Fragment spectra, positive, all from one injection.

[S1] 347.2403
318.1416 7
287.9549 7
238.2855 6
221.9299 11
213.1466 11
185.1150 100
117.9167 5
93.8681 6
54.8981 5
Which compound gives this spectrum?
Composition C16H36NaO6+; not identified further. Confidence 0.97. RT = 1333 s.
Assigned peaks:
213.1466: C10H22NaO3+ (loss of C6H14O3)
185.1150: C8H18NaO3+ (loss of C8H18O3)

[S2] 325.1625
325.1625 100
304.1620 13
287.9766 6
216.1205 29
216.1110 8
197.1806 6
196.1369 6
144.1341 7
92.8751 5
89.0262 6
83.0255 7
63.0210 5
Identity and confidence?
Not annotated. RT = 1327 s

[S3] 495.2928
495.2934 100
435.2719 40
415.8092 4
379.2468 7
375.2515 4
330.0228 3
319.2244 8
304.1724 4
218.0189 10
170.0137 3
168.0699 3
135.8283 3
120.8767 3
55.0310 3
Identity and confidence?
C25H44NaO8+; most likely C25H44O8 as [M+Na]+. No structure assigned. Likely class: Fatty Acyls. Confidence 0.94. RT = 1318 s.
Assigned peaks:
495.2934: C25H44NaO8+ precursor
435.2719: C23H40NaO6+ (loss of C2H4O2)
379.2468: C20H36NaO5+ (loss of C5H8O3)
375.2515: C21H36NaO4+ (loss of C4H8O4)
319.2244: C18H32NaO3+ (loss of C7H12O5)

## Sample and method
Acquired on: Q Exactive HF
Study design: Interlaboratory comparison of LC-MS/MS analysis of marine dissolved organic matter (DOM) and an algae extract. Samples include an algae extract, a marine DOM sample, and mixtures of the two at different ratios, with QC mix and water blanks.
Preparation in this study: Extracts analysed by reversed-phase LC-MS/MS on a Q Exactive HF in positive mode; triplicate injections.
Run type: pooled QC
Method: positive mode LC-MS/MS, Q Exactive HF
Data set: DOM Interlab-LCMS 2021 - Lab24
